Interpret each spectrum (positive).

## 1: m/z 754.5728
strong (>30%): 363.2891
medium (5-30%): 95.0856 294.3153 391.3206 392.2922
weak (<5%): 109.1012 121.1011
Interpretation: Ion formula C43H81NO7P+; adduct and structure open. Estimated probability 1.00. RT = 3564 s.
Annotated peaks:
391.3206 C25H43O3+
363.2891 C23H39O3+
294.3153 C20H40N+
121.1011 C9H13+
109.1012 C8H13+
95.0856 C7H11+

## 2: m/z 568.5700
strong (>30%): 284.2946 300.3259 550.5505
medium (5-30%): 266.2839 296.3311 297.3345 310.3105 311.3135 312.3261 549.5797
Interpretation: Formula C36H73NO3 ([M+H]+), rings plus double bonds: 1. No structure assigned. RT = 3589 s.
Annotated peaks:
550.5505 C36H72NO2+ (H2O lost)
312.3261 C20H42NO+
310.3105 C20H40NO+
300.3259 C19H42NO+
296.3311 C20H42N+
284.2946 C18H38NO+
266.2839 C18H36N+

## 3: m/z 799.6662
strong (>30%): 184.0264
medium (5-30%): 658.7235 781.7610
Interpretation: No confident match or formula. RT = 3585 s

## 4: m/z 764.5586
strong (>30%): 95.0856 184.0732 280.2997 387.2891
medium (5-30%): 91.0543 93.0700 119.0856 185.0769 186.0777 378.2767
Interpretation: [M+H]+ of PC O-36:6, C44H78NO7P (rule-based lipid annotation). RT = 3433 s.
Annotated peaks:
387.2891 C25H39O3+
280.2997 C19H38N+
186.0777 C8H12NO4+
184.0732 C5H15NO4P+
119.0856 C9H11+
95.0856 C7H11+
93.0700 C7H9+
91.0543 C7H7+

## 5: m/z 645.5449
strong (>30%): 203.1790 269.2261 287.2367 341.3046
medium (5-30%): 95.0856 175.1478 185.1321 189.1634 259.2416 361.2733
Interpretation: C41H73O5+; most likely C41H72O5 as [M+H]+. No structure assigned. Likely class: Glycerolipids. Estimated probability 1.00. RT = 3686 s.
Annotated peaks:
361.2733 C23H37O3+
341.3046 C21H41O3+
287.2367 C20H31O+
269.2261 C20H29+
259.2416 C19H31+
203.1790 C15H23+
189.1634 C14H21+
185.1321 C14H17+
175.1478 C13H19+
95.0856 C7H11+

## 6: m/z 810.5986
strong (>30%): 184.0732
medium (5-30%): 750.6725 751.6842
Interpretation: Fragments are those of a phosphatidylcholine. Mass fits PC 38:4, C46H84NO8P, as [M+H]+. RT = 3377 s.
Annotated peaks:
184.0732 C5H15NO4P+

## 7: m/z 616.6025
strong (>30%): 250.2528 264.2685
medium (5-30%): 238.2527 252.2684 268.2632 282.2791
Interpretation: Ion formula C41H78NO2+; adduct and structure open. Likely class: Sphingolipids. Estimated probability 0.99. RT = 3751 s.
Annotated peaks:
282.2791 C18H36NO+
268.2632 C17H34NO+
264.2685 C18H34N+
252.2684 C17H34N+
250.2528 C17H32N+
238.2527 C16H32N+

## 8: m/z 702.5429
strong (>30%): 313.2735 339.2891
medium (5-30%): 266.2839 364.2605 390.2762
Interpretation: Ion formula C39H77NO7P+; adduct and structure open. Likely class: Glycerophospholipids. Estimated probability 0.99. RT = 3455 s.
Annotated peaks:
390.2762 C20H41NO4P+
339.2891 C21H39O3+
313.2735 C19H37O3+
266.2839 C18H36N+

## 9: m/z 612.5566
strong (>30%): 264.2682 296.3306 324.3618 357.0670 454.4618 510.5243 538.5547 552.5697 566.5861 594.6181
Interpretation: Ion formula C37H74NO5+; adduct and structure open. Estimated probability 0.93. RT = 3655 s.
Annotated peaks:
538.5547 C35H72NO2+ (C2H2O3 lost)
510.5243 C33H68NO2+
454.4618 C29H60NO2+
324.3618 C22H46N+
296.3306 C20H42N+
264.2682 C18H34N+

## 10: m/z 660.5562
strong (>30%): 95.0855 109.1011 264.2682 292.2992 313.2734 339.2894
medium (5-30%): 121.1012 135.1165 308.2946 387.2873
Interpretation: Ion formula C41H74NO5+; adduct and structure open. Likely class: Glycerolipids. Estimated probability 0.98. RT = 3544 s.
Annotated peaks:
387.2873 C25H39O3+
339.2894 C21H39O3+
313.2734 C19H37O3+
308.2946 C20H38NO+
292.2992 C20H38N+
264.2682 C18H34N+
135.1165 C10H15+
121.1012 C9H13+
109.1011 C8H13+
95.0855 C7H11+

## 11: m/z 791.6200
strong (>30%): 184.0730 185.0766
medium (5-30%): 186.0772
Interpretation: No confident match or formula. RT = 3577 s

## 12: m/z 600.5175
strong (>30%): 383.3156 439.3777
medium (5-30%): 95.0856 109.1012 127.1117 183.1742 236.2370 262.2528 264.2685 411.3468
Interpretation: Ion formula C35H70NO6+; adduct and structure open. Estimated probability 1.00. RT = 3572 s.
Annotated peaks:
439.3777 C27H51O4+
411.3468 C25H47O4+
383.3156 C23H43O4+
264.2685 C18H34N+
262.2528 C18H32N+
236.2370 C16H30N+
183.1742 C12H23O+
127.1117 C8H15O+
109.1012 C8H13+
95.0856 C7H11+

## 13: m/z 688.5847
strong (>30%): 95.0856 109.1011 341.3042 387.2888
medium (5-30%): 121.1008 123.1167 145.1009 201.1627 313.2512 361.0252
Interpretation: Lipid: DG 18:0_22:5 (C43H74O5, [M+NH4]+). RT = 3700 s.
Annotated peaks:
387.2888 C25H39O3+
341.3042 C21H41O3+
313.2512 C22H33O+
201.1627 C15H21+
145.1009 C11H13+
123.1167 C9H15+
121.1008 C9H13+
109.1011 C8H13+
95.0856 C7H11+

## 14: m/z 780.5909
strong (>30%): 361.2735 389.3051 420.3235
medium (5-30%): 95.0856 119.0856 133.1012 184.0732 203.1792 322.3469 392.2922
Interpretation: Ion formula C45H83NO7P+; adduct and structure open. Likely class: Glycerophospholipids. Estimated probability 1.00. RT = 3686 s.
Annotated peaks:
389.3051 C25H41O3+
361.2735 C23H37O3+
322.3469 C22H44N+
203.1792 C15H23+
184.0732 C5H15NO4P+
133.1012 C10H13+
119.0856 C9H11+
95.0856 C7H11+

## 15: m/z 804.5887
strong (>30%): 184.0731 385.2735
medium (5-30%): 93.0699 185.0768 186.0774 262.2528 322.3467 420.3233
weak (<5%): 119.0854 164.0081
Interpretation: Ion formula C47H83NO7P+; adduct and structure open. Likely class: Glycerophospholipids. Estimated probability 1.00. RT = 3639 s.
Annotated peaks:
322.3467 C22H44N+
262.2528 C18H32N+
184.0731 C5H15NO4P+
119.0854 C9H11+
93.0699 C7H9+

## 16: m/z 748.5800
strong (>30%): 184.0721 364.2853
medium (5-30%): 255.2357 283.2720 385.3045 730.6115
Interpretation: Fragments are those of a phosphatidylcholine. Mass fits PC 33:0, C41H82NO8P, as [M+H]+. Only the total of carbons and double bonds is known. RT = 3371 s.
Annotated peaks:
364.2853 C22H38NO3+
184.0721 C5H15NO4P+

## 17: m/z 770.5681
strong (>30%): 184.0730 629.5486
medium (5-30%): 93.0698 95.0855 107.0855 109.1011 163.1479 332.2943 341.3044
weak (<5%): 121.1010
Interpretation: Ion formula C43H81NO8P+; adduct and structure open. Likely class: Glycerophospholipids. Estimated probability 1.00. RT = 3462 s.
Annotated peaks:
629.5486 C41H73O4+
341.3044 C21H41O3+
332.2943 C22H38NO+
184.0730 C5H15NO4P+
163.1479 C12H19+
121.1010 C9H13+
109.1011 C8H13+
107.0855 C8H11+
95.0855 C7H11+
93.0698 C7H9+

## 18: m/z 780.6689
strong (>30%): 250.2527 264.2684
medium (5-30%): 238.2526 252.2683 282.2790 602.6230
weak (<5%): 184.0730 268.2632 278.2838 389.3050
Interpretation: C47H90NO7+; most likely C47H91NO8 as [M+H-H2O]+. No structure assigned. Likely class: Sphingolipids. Estimated probability 0.98. RT = 3748 s.
Annotated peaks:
602.6230 C41H80NO+
389.3050 C25H41O3+
282.2790 C18H36NO+
278.2838 C19H36N+
268.2632 C17H34NO+
264.2684 C18H34N+
252.2683 C17H34N+
250.2527 C17H32N+
238.2526 C16H32N+

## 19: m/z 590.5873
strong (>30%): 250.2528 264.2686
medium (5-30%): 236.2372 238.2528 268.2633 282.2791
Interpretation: [M+H-H2O]+ of Cer 39:1;O2, C39H77NO3 (rule-based lipid annotation). RT = 3758 s.
Annotated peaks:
282.2791 C18H36NO+
268.2633 C17H34NO+
264.2686 C18H34N+
250.2528 C17H32N+
238.2528 C16H32N+
236.2372 C16H30N+

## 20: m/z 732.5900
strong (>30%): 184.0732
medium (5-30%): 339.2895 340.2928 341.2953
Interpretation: Lipid: PC O-33:1 (C41H82NO7P, [M+H]+). Sum composition; the individual chains are not resolved. RT = 3648 s.
Annotated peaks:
339.2895 C21H39O3+
184.0732 C5H15NO4P+

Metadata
Species: Homo sapiens
MS platform: LTQ Orbitrap Velos
Time: 12 h
Material: primary lung fibroblasts
Method: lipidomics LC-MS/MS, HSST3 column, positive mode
Treatment: icMERS-CoV infection
Project: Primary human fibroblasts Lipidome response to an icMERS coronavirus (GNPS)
